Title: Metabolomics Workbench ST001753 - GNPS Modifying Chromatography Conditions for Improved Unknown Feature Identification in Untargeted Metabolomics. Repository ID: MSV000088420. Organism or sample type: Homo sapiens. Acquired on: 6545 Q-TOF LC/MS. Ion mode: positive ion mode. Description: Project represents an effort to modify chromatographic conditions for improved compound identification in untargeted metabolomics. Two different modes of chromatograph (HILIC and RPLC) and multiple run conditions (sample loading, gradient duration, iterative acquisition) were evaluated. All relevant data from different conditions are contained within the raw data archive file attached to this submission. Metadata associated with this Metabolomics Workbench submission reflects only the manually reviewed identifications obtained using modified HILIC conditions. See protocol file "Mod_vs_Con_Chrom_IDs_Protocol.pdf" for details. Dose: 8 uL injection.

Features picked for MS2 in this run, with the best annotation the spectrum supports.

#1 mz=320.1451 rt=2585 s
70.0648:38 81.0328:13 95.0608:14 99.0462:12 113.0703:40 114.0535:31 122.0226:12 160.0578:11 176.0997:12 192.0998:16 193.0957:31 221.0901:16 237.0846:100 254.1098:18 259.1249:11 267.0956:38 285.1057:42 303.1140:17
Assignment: Ion formula C12H22N3O7+; adduct and structure open. (p = 0.99).
Fragment ions: 267.0956 C12H15N2O5+ (2 H2O + NH3 lost); 193.0957 C10H13N2O2+ (C2H9NO5 lost); 122.0226 C6H4NO2+ (C6H18N2O5 lost); 113.0703 C5H9N2O+; 95.0608 C5H7N2+; 81.0328 C5H5O+; 70.0648 C4H8N+

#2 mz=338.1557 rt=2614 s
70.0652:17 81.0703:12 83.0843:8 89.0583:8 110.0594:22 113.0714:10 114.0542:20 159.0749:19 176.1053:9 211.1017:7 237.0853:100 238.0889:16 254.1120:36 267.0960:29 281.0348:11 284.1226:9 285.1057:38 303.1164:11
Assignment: Ion C12H24N3O8+, likely [M+H]+ of C12H23N3O8; structure open. (p = 0.94).
Candidates for C12H23N3O8 [M+H]+, with the chance of each: NC(=O)NCCCC(NCC(=O)C(O)C(O)C(O)CO)C(=O)O (in silico), p=0.12; NC(=O)NCCCC(NCC1(O)OC(CO)C(O)C1O)C(=O)O (in silico), p=0.03; none of these, p=0.85
Fragment ions: 303.1164 C12H19N2O7+ (H2O + NH3 lost); 284.1226 C12H18N3O5+ (3 H2O lost); 267.0960 C12H15N2O5+ (H9NO3 lost); 254.1120 C11H16N3O4+ (CH8O4 lost); 237.0853 C11H13N2O4+ (CH11NO4 lost); 114.0542 C5H8NO2+; 113.0714 C5H9N2O+; 110.0594 C6H8NO+; 81.0703 C6H9+; 70.0652 C4H8N+

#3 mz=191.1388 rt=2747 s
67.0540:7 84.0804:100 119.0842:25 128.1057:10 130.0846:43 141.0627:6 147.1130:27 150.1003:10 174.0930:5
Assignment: Ion C8H19N2O3+, likely [M+H]+ of C8H18N2O3; structure open. Likely class: Carboxylic acids and derivatives. (p = 0.94).
Candidates for C8H18N2O3 [M+H]+, with the chance of each: 2-amino-6-(2-hydroxyethylamino)hexanoic acid, NC(CCCCNCCO)C(=O)O, p=0.22; C[N+](C)([O-])CCCCC(N)C(=O)O (in silico), p=0.03; none of these, p=0.75
Fragment ions: 147.1130 C6H15N2O2+ (C2H4O lost); 84.0804 C5H10N+ (C3H9NO3 lost); 67.0540 C5H7+ (C3H12N2O3 lost)

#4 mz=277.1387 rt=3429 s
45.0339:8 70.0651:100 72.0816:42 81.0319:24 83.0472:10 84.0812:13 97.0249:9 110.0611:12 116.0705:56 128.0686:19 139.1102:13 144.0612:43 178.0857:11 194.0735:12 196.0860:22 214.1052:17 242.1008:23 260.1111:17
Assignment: Ion formula C11H21N2O6+; adduct and structure open. Likely class: Carboxylic acids and derivatives. (p = 1.00).
Candidates for C11H22N2O7 [M+H-H2O]+, with the chance of each: NC(CCCNCC(=O)C(O)C(O)C(O)CO)C(=O)O (in silico), p=0.13; NC(CCCNCC1(O)OCC(O)C(O)C1O)C(=O)O, p=0.09; NC(CCCNCC1(O)OC(CO)C(O)C1O)C(=O)O (in silico), p=0.04; NCCCC(NCC(=O)C(O)C(O)C(O)CO)C(=O)O, p=0.04; none of these, p=0.70
Fragment ions: 260.1111 C11H18NO6+ (NH3 lost); 242.1008 C11H16NO5+ (H2O + NH3 lost); 178.0857 C10H12NO2+ (CH9NO4 lost); 116.0705 C5H10NO2+ (C6H11NO4 lost); 84.0812 C5H10N+ (C6H11NO6 lost); 72.0816 C4H10N+; 70.0651 C4H8N+; 45.0339 C2H5O+

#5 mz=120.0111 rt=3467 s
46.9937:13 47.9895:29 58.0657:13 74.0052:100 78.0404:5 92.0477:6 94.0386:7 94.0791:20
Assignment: Ion C3H6NO2S+, likely [M+H]+ of C3H5NO2S; structure open. (p = 0.90).
Candidates for C3H5NO2S [M+H]+, with the chance of each: 2-(methylamino)-2-sulfanylideneacetic acid, CNC(=S)C(=O)O, p=0.12; none of these, p=0.88
Fragment ions: 74.0052 C2H4NS+ (CH2O2 lost)

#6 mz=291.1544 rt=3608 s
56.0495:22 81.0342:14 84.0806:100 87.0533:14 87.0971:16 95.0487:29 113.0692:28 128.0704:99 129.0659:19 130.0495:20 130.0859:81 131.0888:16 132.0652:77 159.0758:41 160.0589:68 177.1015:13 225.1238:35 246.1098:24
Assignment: Ion formula C12H23N2O6+; adduct and structure open. (p = 0.97).
Fragment ions: 225.1238 C11H17N2O3+ (CH6O3 lost); 177.1015 C10H13N2O+ (C2H10O5 lost); 159.0758 C6H11N2O3+ (C6H12O3 lost); 132.0652 C5H10NO3+ (C7H13NO3 lost); 130.0859 C6H12NO2+ (C6H11NO4 lost); 130.0495 C5H8NO3+ (C7H15NO3 lost); 129.0659 C5H9N2O2+ (C7H14O4 lost); 128.0704 C6H10NO2+ (C6H13NO4 lost); 95.0487 C6H7O+ (C6H16N2O5 lost); 84.0806 C5H10N+; 81.0342 C5H5O+; 56.0495 C3H6N+

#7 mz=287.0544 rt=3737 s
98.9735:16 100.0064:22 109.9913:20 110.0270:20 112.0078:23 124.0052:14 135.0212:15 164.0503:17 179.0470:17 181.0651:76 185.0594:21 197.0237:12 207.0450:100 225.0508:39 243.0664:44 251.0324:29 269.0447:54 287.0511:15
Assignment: Ion formula C15H11O6+; adduct and structure open. (p = 0.97).
Fragment ions: 269.0447 C15H9O5+ (H2O lost); 243.0664 C14H11O4+ (CO2 lost); 185.0594 C12H9O2+ (C3H2O4 lost); 181.0651 C13H9O+ (C2H2O5 lost)

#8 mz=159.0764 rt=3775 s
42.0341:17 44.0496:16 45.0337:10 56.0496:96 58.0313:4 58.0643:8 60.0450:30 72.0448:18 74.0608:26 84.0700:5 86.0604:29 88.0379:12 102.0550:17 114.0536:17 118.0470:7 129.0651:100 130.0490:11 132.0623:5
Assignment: Ion C6H11N2O3+, likely [M+H]+ of C6H10N2O3; structure open. (p = 0.86).
Fragment ions: 130.0490 C5H8NO3+ (CH3N lost); 129.0651 C5H9N2O2+ (CH2O lost); 102.0550 C4H8NO2+ (C2H3NO lost); 86.0604 C4H8NO+ (C2H3NO2 lost); 74.0608 C3H8NO+ (C3H3NO2 lost); 72.0448 C3H6NO+ (C3H5NO2 lost); 60.0450 C2H6NO+ (C4H5NO2 lost); 58.0643 C3H8N+ (C3H3NO3 lost); 56.0496 C3H6N+ (C3H5NO3 lost); 45.0337 C2H5O+ (C4H6N2O2 lost); 44.0496 C2H6N+ (C4H5NO3 lost); 42.0341 C2H4N+ (C4H7NO3 lost)
